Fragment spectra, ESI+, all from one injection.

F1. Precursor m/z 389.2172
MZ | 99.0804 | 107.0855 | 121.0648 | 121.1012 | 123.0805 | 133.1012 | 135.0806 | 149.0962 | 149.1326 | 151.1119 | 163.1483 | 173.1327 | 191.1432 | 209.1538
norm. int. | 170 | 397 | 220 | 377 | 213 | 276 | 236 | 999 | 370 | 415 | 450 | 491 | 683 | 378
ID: C19H33O8+; most likely C19H32O8 as [M+H]+. No structure assigned. (p = 0.97). Elutes at 518 s.
Peak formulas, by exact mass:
- m/z 99.0804 C6H11O+
- m/z 107.0855 C8H11+
- m/z 121.0648 C8H9O+
- m/z 121.1012 C9H13+
- m/z 123.0805 C8H11O+
- m/z 133.1012 C10H13+
- m/z 135.0806 C9H11O+
- m/z 149.0962 C10H13O+
- m/z 149.1326 C11H17+
- m/z 151.1119 C10H15O+
- m/z 163.1483 C12H19+
- m/z 173.1327 C13H17+
- m/z 191.1432 C13H19O+
- m/z 209.1538 C13H21O2+

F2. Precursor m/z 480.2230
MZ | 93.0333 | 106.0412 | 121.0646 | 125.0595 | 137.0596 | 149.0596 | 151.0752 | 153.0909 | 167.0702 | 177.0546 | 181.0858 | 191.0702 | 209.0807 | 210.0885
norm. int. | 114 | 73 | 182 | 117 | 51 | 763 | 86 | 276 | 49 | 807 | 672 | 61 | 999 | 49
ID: C24H34NO9+; most likely C24H30O9 as [M+NH4]+. No structure assigned. (p = 0.97). Elutes at 519 s.
Peak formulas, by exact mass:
- m/z 93.0333 C6H5O+
- m/z 121.0646 C8H9O+
- m/z 125.0595 C7H9O2+
- m/z 137.0596 C8H9O2+
- m/z 149.0596 C9H9O2+
- m/z 151.0752 C9H11O2+
- m/z 153.0909 C9H13O2+
- m/z 167.0702 C9H11O3+
- m/z 177.0546 C10H9O3+
- m/z 181.0858 C10H13O3+
- m/z 191.0702 C11H11O3+
- m/z 209.0807 C11H13O4+

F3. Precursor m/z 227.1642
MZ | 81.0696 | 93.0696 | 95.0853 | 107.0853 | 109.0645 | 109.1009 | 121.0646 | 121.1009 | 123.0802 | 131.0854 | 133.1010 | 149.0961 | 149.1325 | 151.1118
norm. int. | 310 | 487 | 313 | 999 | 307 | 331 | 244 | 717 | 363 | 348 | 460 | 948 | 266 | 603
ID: C13H23O3+; most likely C13H22O3 as [M+H]+. No structure assigned. (p = 0.98). Elutes at 519 s.
Peak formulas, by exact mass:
- m/z 81.0696 C6H9+
- m/z 93.0696 C7H9+
- m/z 95.0853 C7H11+
- m/z 107.0853 C8H11+
- m/z 109.0645 C7H9O+
- m/z 109.1009 C8H13+
- m/z 121.0646 C8H9O+
- m/z 121.1009 C9H13+
- m/z 123.0802 C8H11O+
- m/z 131.0854 C10H11+ loss of C3H12O3
- m/z 133.1010 C10H13+ loss of C3H10O3
- m/z 149.0961 C10H13O+ loss of C3H10O2
- m/z 149.1325 C11H17+ loss of C2H6O3
- m/z 151.1118 C10H15O+ loss of C3H8O2

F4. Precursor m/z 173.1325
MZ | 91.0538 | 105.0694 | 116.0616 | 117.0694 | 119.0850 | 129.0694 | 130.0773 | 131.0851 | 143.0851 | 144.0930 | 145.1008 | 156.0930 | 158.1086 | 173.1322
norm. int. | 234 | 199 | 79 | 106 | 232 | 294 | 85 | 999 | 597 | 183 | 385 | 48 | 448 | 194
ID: Composition C13H17+; not identified further. (p = 1.00). Elutes at 520 s.
Peak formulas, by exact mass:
- m/z 91.0538 C7H7+ loss of C6H10
- m/z 105.0694 C8H9+ loss of C5H8
- m/z 117.0694 C9H9+ loss of C4H8
- m/z 119.0850 C9H11+ loss of C4H6
- m/z 129.0694 C10H9+ loss of C3H8
- m/z 131.0851 C10H11+ loss of C3H6
- m/z 143.0851 C11H11+ loss of C2H6
- m/z 144.0930 C11H12+•
- m/z 145.1008 C11H13+ loss of C2H4
- m/z 158.1086 C12H14+•
- m/z 173.1322 C13H17+ precursor

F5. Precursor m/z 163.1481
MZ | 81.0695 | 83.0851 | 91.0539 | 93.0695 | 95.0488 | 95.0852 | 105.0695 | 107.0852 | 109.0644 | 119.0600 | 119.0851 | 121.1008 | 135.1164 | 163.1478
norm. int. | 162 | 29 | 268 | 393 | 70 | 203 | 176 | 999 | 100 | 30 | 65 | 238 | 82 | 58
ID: Composition C12H19+; not identified further. (p = 1.00). Elutes at 520 s.
Peak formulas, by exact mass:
- m/z 81.0695 C6H9+ loss of C6H10
- m/z 91.0539 C7H7+ loss of C5H12
- m/z 93.0695 C7H9+ loss of C5H10
- m/z 95.0852 C7H11+ loss of C5H8
- m/z 105.0695 C8H9+ loss of C4H10
- m/z 107.0852 C8H11+ loss of C4H8
- m/z 119.0851 C9H11+ loss of C3H8
- m/z 121.1008 C9H13+ loss of C3H6
- m/z 135.1164 C10H15+ loss of C2H4
- m/z 163.1478 C12H19+ precursor

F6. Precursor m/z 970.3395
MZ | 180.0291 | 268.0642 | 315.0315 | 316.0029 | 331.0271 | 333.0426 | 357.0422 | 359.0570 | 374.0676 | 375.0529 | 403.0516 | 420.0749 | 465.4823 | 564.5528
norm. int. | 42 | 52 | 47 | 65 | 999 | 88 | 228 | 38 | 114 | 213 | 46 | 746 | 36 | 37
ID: Unassigned. Elutes at 520 s.

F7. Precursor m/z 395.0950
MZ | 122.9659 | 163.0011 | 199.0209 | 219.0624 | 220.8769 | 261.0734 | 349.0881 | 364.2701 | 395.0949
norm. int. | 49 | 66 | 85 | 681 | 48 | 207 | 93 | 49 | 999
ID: [M+Na]+ of C16H20O10: O=C(OCC(O)COC1OC(C(=O)O)C(O)C(O)C1O)c1ccccc1, or an isomer much like it. Class: Organooxygen compounds. (p = 0.98). Elutes at 523 s.
Peak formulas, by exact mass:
- m/z 199.0209 C6H8NaO6+
- m/z 219.0624 C10H12NaO4+
- m/z 349.0881 C15H18NaO8+ loss of CH2O2
- m/z 395.0949 C16H20NaO10+ precursor

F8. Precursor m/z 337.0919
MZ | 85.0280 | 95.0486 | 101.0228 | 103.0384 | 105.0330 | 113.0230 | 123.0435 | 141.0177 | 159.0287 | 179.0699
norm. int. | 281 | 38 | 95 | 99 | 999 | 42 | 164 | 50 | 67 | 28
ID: Best ion formula, uncertain: C16H17O8+. (p = 0.85). Elutes at 523 s.
Peak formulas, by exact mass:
- m/z 85.0280 C4H5O2+
- m/z 101.0228 C4H5O3+
- m/z 103.0384 C4H7O3+
- m/z 105.0330 C7H5O+
- m/z 113.0230 C5H5O3+
- m/z 123.0435 C7H7O2+
- m/z 141.0177 C6H5O4+
- m/z 159.0287 C6H7O5+

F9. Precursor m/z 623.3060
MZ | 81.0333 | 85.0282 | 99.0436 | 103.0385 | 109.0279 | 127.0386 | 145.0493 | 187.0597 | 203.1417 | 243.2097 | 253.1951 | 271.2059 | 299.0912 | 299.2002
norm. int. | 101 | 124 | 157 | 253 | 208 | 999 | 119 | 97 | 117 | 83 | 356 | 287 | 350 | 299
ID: Composition C32H47O12+; not identified further. (p = 0.95). Elutes at 524 s.
Peak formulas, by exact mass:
- m/z 81.0333 C5H5O+
- m/z 85.0282 C4H5O2+
- m/z 99.0436 C5H7O2+
- m/z 103.0385 C4H7O3+
- m/z 109.0279 C6H5O2+
- m/z 127.0386 C6H7O3+
- m/z 145.0493 C6H9O4+
- m/z 187.0597 C8H11O5+
- m/z 203.1417 C14H19O+
- m/z 243.2097 C18H27+
- m/z 253.1951 C19H25+
- m/z 299.0912 C17H15O5+
- m/z 299.2002 C20H27O2+

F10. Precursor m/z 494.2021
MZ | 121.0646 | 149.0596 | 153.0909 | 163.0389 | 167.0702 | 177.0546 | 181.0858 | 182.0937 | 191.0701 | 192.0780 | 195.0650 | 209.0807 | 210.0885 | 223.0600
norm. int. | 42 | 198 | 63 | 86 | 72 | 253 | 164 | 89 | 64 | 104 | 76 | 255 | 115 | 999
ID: C24H32NO10+; most likely C24H28O10 as [M+NH4]+. No structure assigned. (p = 0.99). Elutes at 524 s.
Peak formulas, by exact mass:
- m/z 121.0646 C8H9O+
- m/z 149.0596 C9H9O2+
- m/z 153.0909 C9H13O2+
- m/z 163.0389 C9H7O3+
- m/z 167.0702 C9H11O3+
- m/z 177.0546 C10H9O3+
- m/z 181.0858 C10H13O3+
- m/z 191.0701 C11H11O3+
- m/z 192.0780 C11H12O3+•
- m/z 195.0650 C10H11O4+
- m/z 209.0807 C11H13O4+
- m/z 210.0885 C11H14O4+•
- m/z 223.0600 C11H11O5+
Structure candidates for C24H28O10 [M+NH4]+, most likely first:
- COc1cc(C(=O)C(COC(C)=O)Oc2c(OC)cc(C)cc2OC)cc(OC)c1OC(C)=O: 0.08
- COc1cc(C(OC(C)=O)C(C)Oc2c(OC)cc(C=CC(=O)O)cc2OC)cc(OC)c1O (in silico): 0.04
- other: 0.88

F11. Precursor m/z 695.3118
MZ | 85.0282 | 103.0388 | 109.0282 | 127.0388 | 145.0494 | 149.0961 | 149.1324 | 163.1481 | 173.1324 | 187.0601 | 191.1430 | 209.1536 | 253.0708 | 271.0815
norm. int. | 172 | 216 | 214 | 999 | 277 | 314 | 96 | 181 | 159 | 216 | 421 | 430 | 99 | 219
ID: C31H51O17+; most likely C31H50O17 as [M+H]+. No structure assigned. (p = 0.95). Elutes at 525 s.
Peak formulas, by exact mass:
- m/z 85.0282 C4H5O2+
- m/z 103.0388 C4H7O3+
- m/z 109.0282 C6H5O2+
- m/z 127.0388 C6H7O3+
- m/z 145.0494 C6H9O4+
- m/z 149.0961 C10H13O+
- m/z 149.1324 C11H17+
- m/z 163.1481 C12H19+
- m/z 173.1324 C13H17+
- m/z 187.0601 C8H11O5+
- m/z 191.1430 C13H19O+
- m/z 209.1536 C13H21O2+
- m/z 253.0708 C12H13O6+

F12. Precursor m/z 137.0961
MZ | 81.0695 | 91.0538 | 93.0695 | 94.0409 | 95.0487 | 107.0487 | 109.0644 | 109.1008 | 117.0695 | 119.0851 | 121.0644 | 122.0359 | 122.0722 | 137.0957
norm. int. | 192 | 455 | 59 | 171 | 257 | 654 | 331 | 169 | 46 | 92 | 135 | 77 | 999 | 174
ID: Composition C9H13O+; not identified further. (p = 1.00). Elutes at 526 s.
Peak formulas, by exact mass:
- m/z 81.0695 C6H9+ loss of C3H4O
- m/z 91.0538 C7H7+ loss of C2H6O
- m/z 93.0695 C7H9+ loss of C2H4O
- m/z 94.0409 C6H6O+•
- m/z 95.0487 C6H7O+ loss of C3H6
- m/z 107.0487 C7H7O+ loss of C2H6
- m/z 109.0644 C7H9O+ loss of C2H4
- m/z 109.1008 C8H13+ loss of CO
- m/z 119.0851 C9H11+ loss of H2O
- m/z 121.0644 C8H9O+ loss of CH4
- m/z 122.0722 C8H10O+•
- m/z 137.0957 C9H13O+ precursor

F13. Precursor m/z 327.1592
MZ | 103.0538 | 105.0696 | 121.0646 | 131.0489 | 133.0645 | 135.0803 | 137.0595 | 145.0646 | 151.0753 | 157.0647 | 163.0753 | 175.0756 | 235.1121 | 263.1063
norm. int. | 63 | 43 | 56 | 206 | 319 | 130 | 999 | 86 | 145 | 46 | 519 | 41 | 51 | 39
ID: Composition C20H23O4+; not identified further. (p = 1.00). Elutes at 527 s.
Peak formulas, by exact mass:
- m/z 103.0538 C8H7+
- m/z 105.0696 C8H9+
- m/z 121.0646 C8H9O+
- m/z 131.0489 C9H7O+
- m/z 133.0645 C9H9O+
- m/z 135.0803 C9H11O+
- m/z 137.0595 C8H9O2+
- m/z 145.0646 C10H9O+
- m/z 151.0753 C9H11O2+
- m/z 157.0647 C11H9O+
- m/z 163.0753 C10H11O2+
- m/z 175.0756 C11H11O2+
Structure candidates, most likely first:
- Secoisolariciresinol, COc1cc(CC(CO)C(CO)Cc2ccc(O)c(OC)c2)ccc1O as [M+H-2H2O]+: 0.30
- COc1ccc2c(c1)CC(C1COc3ccc(OC)cc3C1)CO2 as [M+H]+: 0.03
- other: 0.67

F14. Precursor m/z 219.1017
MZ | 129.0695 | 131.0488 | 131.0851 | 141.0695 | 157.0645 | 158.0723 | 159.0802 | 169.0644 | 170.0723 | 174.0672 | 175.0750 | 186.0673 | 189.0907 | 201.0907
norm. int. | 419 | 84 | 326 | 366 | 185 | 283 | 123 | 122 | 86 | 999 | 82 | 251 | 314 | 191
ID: Composition C13H15O3+; not identified further. May be an in-source fragment. (p = 1.00). Elutes at 528 s.
Peak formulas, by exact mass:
- m/z 129.0695 C10H9+ loss of C3H6O3
- m/z 131.0488 C9H7O+ loss of C4H8O2
- m/z 131.0851 C10H11+ loss of C3H4O3
- m/z 141.0695 C11H9+ loss of C2H6O3
- m/z 157.0645 C11H9O+ loss of C2H6O2
- m/z 158.0723 C11H10O+•
- m/z 159.0802 C11H11O+ loss of C2H4O2
- m/z 169.0644 C12H9O+ loss of CH6O2
- m/z 174.0672 C11H10O2+•
- m/z 175.0750 C11H11O2+ loss of C2H4O
- m/z 186.0673 C12H10O2+•
- m/z 189.0907 C12H13O2+ loss of CH2O
- m/z 201.0907 C13H13O2+ loss of H2O

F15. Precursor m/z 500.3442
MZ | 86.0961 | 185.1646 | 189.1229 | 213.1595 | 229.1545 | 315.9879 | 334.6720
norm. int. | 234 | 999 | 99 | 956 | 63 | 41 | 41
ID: C24H46N5O6+; most likely C24H45N5O6 as [M+H]+. No structure assigned. (p = 0.99). Elutes at 528 s.
Peak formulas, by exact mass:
- m/z 86.0961 C5H12N+
- m/z 185.1646 C10H21N2O+
- m/z 189.1229 C8H17N2O3+
- m/z 213.1595 C11H21N2O2+
- m/z 229.1545 C11H21N2O3+
Structure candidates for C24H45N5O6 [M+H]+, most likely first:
- CC(C)CC(N)C(=O)NC(C(=O)NC(C(=O)NC(CC(C)C)C(=O)NCC(=O)O)C(C)C)C(C)C (in silico): 0.06
- CCC(C)C(NC(=O)C(N)C(C)C)C(=O)NC(C(=O)NC(C(=O)NCC(=O)O)C(C)CC)C(C)C: 0.04
- other: 0.90

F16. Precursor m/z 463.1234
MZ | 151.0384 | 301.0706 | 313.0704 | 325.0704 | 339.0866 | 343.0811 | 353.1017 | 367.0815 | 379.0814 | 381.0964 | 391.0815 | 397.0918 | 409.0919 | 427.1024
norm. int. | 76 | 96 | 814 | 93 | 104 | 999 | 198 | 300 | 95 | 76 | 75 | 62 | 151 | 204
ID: C22H22O11, seen as [M+H]+. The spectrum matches Isoscoparin, C1(O)C(O)C(CO)OC(c2c(O)cc3oc(-c4ccc(O)c(OC)c4)cc(=O)c3c2O)C1O (MSI level 2). Could also be Swertiajaponin (COc1cc2oc(-c3ccc(O)c(O)c3)cc(=O)c2c(O)c1C1OC(CO)C(O)C(O)C1O). Elutes at 529 s.
Peak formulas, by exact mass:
- m/z 313.0704 C17H13O6+
- m/z 325.0704 C18H13O6+
- m/z 353.1017 C20H17O6+
- m/z 381.0964 C21H17O7+ loss of CH6O4

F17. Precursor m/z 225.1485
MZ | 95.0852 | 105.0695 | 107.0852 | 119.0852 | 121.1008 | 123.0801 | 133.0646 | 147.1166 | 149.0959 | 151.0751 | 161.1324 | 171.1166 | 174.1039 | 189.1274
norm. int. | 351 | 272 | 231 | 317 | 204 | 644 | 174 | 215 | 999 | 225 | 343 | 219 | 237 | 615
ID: C13H21O3+; most likely C13H20O3 as [M+H]+. No structure assigned. (p = 0.96). Elutes at 530 s.
Peak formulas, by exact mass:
- m/z 95.0852 C7H11+
- m/z 105.0695 C8H9+
- m/z 107.0852 C8H11+
- m/z 119.0852 C9H11+
- m/z 121.1008 C9H13+
- m/z 123.0801 C8H11O+
- m/z 147.1166 C11H15+ loss of C2H6O3
- m/z 149.0959 C10H13O+ loss of C3H8O2
- m/z 151.0751 C9H11O2+ loss of C4H10O
- m/z 161.1324 C12H17+ loss of CH2O2 + H2O
- m/z 171.1166 C13H15+ loss of 3 H2O
- m/z 174.1039 C12H14O+•
- m/z 189.1274 C13H17O+ loss of 2 H2O

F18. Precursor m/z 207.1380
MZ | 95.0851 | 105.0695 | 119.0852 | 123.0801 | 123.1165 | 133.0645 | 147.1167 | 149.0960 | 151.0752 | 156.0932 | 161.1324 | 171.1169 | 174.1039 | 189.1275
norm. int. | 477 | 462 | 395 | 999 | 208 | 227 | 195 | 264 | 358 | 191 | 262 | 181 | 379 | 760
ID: Composition C13H19O2+; not identified further. (p = 1.00). Elutes at 530 s.
Peak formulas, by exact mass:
- m/z 95.0851 C7H11+
- m/z 105.0695 C8H9+
- m/z 119.0852 C9H11+ loss of C4H8O2
- m/z 123.0801 C8H11O+ loss of C5H8O
- m/z 123.1165 C9H15+ loss of C4H4O2
- m/z 133.0645 C9H9O+ loss of C4H10O
- m/z 147.1167 C11H15+ loss of C2H4O2
- m/z 149.0960 C10H13O+ loss of C3H6O
- m/z 151.0752 C9H11O2+ loss of C4H8
- m/z 156.0932 C12H12+•
- m/z 161.1324 C12H17+ loss of CH2O2
- m/z 171.1169 C13H15+ loss of 2 H2O
- m/z 174.1039 C12H14O+•
- m/z 189.1275 C13H17O+ loss of H2O

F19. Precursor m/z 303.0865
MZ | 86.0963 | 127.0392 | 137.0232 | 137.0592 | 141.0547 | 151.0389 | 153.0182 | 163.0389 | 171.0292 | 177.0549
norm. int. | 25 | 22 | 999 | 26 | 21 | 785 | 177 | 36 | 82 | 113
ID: C16H15O6+; most likely C16H14O6 as [M+H]+. No structure assigned. (p = 0.99). Elutes at 532 s.
Peak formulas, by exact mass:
- m/z 137.0232 C7H5O3+
- m/z 151.0389 C8H7O3+
- m/z 153.0182 C7H5O4+
- m/z 177.0549 C10H9O3+

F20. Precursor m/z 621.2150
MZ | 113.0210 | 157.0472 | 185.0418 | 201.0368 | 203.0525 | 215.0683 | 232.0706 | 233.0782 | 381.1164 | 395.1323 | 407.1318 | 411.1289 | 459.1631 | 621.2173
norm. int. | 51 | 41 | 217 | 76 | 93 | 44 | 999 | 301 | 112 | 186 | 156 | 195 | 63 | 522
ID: Unknown. Elutes at 533 s.

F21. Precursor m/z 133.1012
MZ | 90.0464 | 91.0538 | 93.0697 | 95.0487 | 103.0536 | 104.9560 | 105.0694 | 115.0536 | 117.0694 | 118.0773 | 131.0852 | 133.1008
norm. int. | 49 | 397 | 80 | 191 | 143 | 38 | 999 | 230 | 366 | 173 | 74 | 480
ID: Composition C10H13+; not identified further. May be an in-source fragment. (p = 1.00). Elutes at 534 s.
Peak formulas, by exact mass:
- m/z 91.0538 C7H7+ loss of C3H6
- m/z 93.0697 C7H9+ loss of C3H4
- m/z 103.0536 C8H7+ loss of C2H6
- m/z 105.0694 C8H9+ loss of C2H4
- m/z 117.0694 C9H9+ loss of CH4
- m/z 118.0773 C9H10+•
- m/z 133.1008 C10H13+ precursor

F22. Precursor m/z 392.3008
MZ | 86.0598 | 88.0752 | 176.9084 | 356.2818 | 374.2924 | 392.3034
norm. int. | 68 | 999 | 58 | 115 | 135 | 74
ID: C20H42NO6+; most likely C20H41NO6 as [M+H]+. No structure assigned. (p = 0.90). Elutes at 535 s.
Peak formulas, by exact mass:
- m/z 86.0598 C4H8NO+
- m/z 88.0752 C4H10NO+
- m/z 392.3034 C20H42NO6+ precursor

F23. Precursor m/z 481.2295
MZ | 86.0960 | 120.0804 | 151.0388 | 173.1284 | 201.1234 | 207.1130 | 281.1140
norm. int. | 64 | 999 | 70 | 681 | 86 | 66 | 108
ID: C22H33N4O8+; most likely C22H32N4O8 as [M+H]+. No structure assigned. (p = 0.99). Elutes at 536 s.
Peak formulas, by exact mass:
- m/z 86.0960 C5H12N+
- m/z 120.0804 C8H10N+
- m/z 151.0388 C8H7O3+
- m/z 173.1284 C8H17N2O2+
- m/z 201.1234 C9H17N2O3+
- m/z 207.1130 C11H15N2O2+
Structure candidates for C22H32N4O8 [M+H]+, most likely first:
- CC(C)CC(NC(=O)C(N)CO)C(=O)NC(Cc1ccccc1)C(=O)NC(CC(=O)O)C(=O)O (in silico): 0.15
- CCC(C)C(NC(=O)C(N)CO)C(=O)NC(Cc1ccccc1)C(=O)NC(CC(=O)O)C(=O)O (in silico): 0.06
- other: 0.79

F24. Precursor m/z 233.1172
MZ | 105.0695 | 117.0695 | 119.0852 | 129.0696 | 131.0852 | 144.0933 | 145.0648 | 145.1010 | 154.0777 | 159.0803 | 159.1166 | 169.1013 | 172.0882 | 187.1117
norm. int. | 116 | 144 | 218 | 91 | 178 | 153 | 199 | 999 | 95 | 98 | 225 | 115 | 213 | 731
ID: C14H17O3+; most likely C14H16O3 as [M+H]+. No structure assigned. (p = 0.92). Elutes at 536 s.
Peak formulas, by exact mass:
- m/z 105.0695 C8H9+
- m/z 117.0695 C9H9+
- m/z 119.0852 C9H11+
- m/z 129.0696 C10H9+
- m/z 131.0852 C10H11+
- m/z 144.0933 C11H12+•
- m/z 145.0648 C10H9O+ loss of C4H8O2
- m/z 145.1010 C11H13+ loss of C3H4O3
- m/z 159.0803 C11H11O+ loss of C3H6O2
- m/z 159.1166 C12H15+ loss of C2H2O3
- m/z 169.1013 C13H13+ loss of CH2O2 + H2O
- m/z 172.0882 C12H12O+•
- m/z 187.1117 C13H15O+ loss of CH2O2

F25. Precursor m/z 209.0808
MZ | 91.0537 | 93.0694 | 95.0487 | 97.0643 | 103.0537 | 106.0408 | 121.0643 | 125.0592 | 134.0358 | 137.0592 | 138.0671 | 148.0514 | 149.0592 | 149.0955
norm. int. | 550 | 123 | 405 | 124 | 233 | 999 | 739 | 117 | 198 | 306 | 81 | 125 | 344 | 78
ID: Composition C11H13O4+; not identified further. (p = 1.00). Elutes at 539 s.
Peak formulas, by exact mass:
- m/z 91.0537 C7H7+
- m/z 93.0694 C7H9+
- m/z 95.0487 C6H7O+
- m/z 97.0643 C6H9O+
- m/z 103.0537 C8H7+
- m/z 106.0408 C7H6O+•
- m/z 121.0643 C8H9O+ loss of C3H4O3
- m/z 125.0592 C7H9O2+ loss of C4H4O2
- m/z 134.0358 C8H6O2+•
- m/z 137.0592 C8H9O2+ loss of C3H4O2
- m/z 148.0514 C9H8O2+•
- m/z 149.0592 C9H9O2+ loss of C2H4O2

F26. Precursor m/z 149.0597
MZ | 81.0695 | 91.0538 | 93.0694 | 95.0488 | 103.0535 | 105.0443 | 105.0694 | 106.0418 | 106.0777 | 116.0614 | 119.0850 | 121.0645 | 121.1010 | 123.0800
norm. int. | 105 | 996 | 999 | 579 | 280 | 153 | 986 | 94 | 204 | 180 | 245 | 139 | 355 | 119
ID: Composition C9H9O2+; not identified further. (p = 1.00) Possibly an in-source product of F25. Elutes at 540 s.
Peak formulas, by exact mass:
- m/z 91.0538 C7H7+ loss of C2H2O2
- m/z 93.0694 C7H9+ loss of C2O2
- m/z 95.0488 C6H7O+ loss of C3H2O
- m/z 103.0535 C8H7+ loss of CH2O2
- m/z 105.0694 C8H9+ loss of CO2
- m/z 121.0645 C8H9O+ loss of CO

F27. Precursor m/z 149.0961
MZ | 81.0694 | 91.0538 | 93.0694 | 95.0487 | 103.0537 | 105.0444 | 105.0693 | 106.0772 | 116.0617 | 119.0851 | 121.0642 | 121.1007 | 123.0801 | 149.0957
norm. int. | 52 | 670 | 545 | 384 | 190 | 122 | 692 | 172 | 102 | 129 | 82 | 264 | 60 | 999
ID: Composition C10H13O+; not identified further. (p = 1.00). Elutes at 541 s.
Peak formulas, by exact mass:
- m/z 81.0694 C6H9+ loss of C4H4O
- m/z 91.0538 C7H7+ loss of C3H6O
- m/z 93.0694 C7H9+ loss of C3H4O
- m/z 95.0487 C6H7O+ loss of C4H6
- m/z 103.0537 C8H7+ loss of C2H6O
- m/z 105.0693 C8H9+ loss of C2H4O
- m/z 106.0772 C8H10+•
- m/z 116.0617 C9H8+•
- m/z 119.0851 C9H11+ loss of CH2O
- m/z 121.0642 C8H9O+ loss of C2H4
- m/z 121.1007 C9H13+ loss of CO
- m/z 123.0801 C8H11O+ loss of C2H2
- m/z 149.0957 C10H13O+ precursor

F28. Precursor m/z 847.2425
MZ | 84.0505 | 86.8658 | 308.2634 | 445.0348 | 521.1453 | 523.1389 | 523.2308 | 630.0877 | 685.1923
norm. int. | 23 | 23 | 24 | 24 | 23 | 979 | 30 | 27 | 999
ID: No annotation. Elutes at 542 s.

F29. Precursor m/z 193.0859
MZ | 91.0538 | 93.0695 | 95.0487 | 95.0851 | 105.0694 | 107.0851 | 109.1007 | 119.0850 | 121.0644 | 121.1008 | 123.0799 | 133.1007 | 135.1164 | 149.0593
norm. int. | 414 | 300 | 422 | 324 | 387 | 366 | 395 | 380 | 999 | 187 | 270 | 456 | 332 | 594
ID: Composition C11H13O3+; not identified further. (p = 1.00). Elutes at 543 s.
Peak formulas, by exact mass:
- m/z 91.0538 C7H7+
- m/z 93.0695 C7H9+
- m/z 95.0487 C6H7O+ loss of C5H6O2
- m/z 95.0851 C7H11+ loss of C4H2O3
- m/z 105.0694 C8H9+ loss of C3H4O3
- m/z 107.0851 C8H11+ loss of C3H2O3
- m/z 109.1007 C8H13+ loss of C3O3
- m/z 119.0850 C9H11+ loss of C2H2O3
- m/z 121.0644 C8H9O+ loss of C3H4O2
- m/z 121.1008 C9H13+ loss of C2O3
- m/z 123.0799 C8H11O+ loss of C3H2O2
- m/z 149.0593 C9H9O2+ loss of C2H4O

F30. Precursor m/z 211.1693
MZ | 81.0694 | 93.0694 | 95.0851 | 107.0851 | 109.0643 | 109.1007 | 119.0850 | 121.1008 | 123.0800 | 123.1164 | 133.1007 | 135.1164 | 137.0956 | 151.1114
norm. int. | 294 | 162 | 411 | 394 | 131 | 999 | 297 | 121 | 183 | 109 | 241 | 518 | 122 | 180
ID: Composition C13H23O2+; not identified further. (p = 1.00). Elutes at 544 s.
Peak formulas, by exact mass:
- m/z 81.0694 C6H9+
- m/z 93.0694 C7H9+
- m/z 95.0851 C7H11+
- m/z 107.0851 C8H11+
- m/z 109.0643 C7H9O+
- m/z 109.1007 C8H13+
- m/z 121.1008 C9H13+ loss of C4H10O2
- m/z 123.0800 C8H11O+ loss of C5H12O
- m/z 123.1164 C9H15+ loss of C4H8O2
- m/z 133.1007 C10H13+ loss of C3H10O2
- m/z 135.1164 C10H15+ loss of C3H8O2
- m/z 137.0956 C9H13O+ loss of C4H10O
- m/z 151.1114 C10H15O+ loss of C3H8O

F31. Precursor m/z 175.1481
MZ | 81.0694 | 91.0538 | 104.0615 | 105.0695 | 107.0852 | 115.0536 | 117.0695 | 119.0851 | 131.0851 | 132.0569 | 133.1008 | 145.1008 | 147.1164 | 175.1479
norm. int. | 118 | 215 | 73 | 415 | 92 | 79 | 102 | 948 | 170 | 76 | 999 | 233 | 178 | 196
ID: Composition C13H19+; not identified further. (p = 1.00). Elutes at 544 s.
Peak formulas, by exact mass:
- m/z 81.0694 C6H9+ loss of C7H10
- m/z 91.0538 C7H7+ loss of C6H12
- m/z 105.0695 C8H9+ loss of C5H10
- m/z 107.0852 C8H11+ loss of C5H8
- m/z 117.0695 C9H9+ loss of C4H10
- m/z 119.0851 C9H11+ loss of C4H8
- m/z 131.0851 C10H11+ loss of C3H8
- m/z 133.1008 C10H13+ loss of C3H6
- m/z 145.1008 C11H13+ loss of C2H6
- m/z 147.1164 C11H15+ loss of C2H4
- m/z 175.1479 C13H19+ precursor
Structure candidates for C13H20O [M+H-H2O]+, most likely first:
- 2,5,5-trimethyl-1,3,6,7-tetrahydronaphthalen-2-ol, CC1(O)CC=C2C(=CCCC2(C)C)C1: 0.12
- CC1=CC2=CC(O)CC(C)(C)C2CC1 (in silico): 0.03
- other: 0.85

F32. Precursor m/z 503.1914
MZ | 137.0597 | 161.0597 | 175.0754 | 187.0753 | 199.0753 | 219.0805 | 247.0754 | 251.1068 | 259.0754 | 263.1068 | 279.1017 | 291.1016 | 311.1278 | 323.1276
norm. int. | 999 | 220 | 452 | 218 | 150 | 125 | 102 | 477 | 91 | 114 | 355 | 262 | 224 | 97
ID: [M+H-H2O]+, C26H32O11, COc1cc(C2Oc3c(OC)cc(C=CCO)cc3C2CO)ccc1OC1OC(CO)C(O)C(O)C1O, Dehydrodiconiferyl alcohol 4-O-beta-D-glucopyranoside [level 2] Isomers are not excluded. Elutes at 544 s.
Peak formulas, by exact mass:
- m/z 137.0597 C8H9O2+
- m/z 161.0597 C10H9O2+
- m/z 175.0754 C11H11O2+
- m/z 187.0753 C12H11O2+
- m/z 199.0753 C13H11O2+
- m/z 219.0805 C16H11O+
- m/z 247.0754 C17H11O2+
- m/z 259.0754 C18H11O2+
- m/z 323.1276 C20H19O4+

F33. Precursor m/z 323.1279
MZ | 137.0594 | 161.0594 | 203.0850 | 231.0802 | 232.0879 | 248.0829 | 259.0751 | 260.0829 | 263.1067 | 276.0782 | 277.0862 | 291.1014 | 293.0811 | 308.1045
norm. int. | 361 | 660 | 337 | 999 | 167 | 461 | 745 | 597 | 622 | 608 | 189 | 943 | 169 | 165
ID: Composition C20H19O4+; not identified further. (p = 1.00). Elutes at 544 s.
Peak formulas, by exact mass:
- m/z 137.0594 C8H9O2+
- m/z 161.0594 C10H9O2+
- m/z 203.0850 C16H11+
- m/z 231.0802 C17H11O+ loss of C3H8O3
- m/z 232.0879 C17H12O+•
- m/z 248.0829 C17H12O2+•
- m/z 259.0751 C18H11O2+ loss of C2H8O2
- m/z 260.0829 C18H12O2+•
- m/z 291.1014 C19H15O3+ loss of CH4O

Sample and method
Mass spectrometer: Orbitrap Fusion
This injection: method: HSS T3 reversed-phase LC, positive ESI, Orbitrap Fusion; run type: pooled QC
Dataset: Sorghum Root Metabolomics
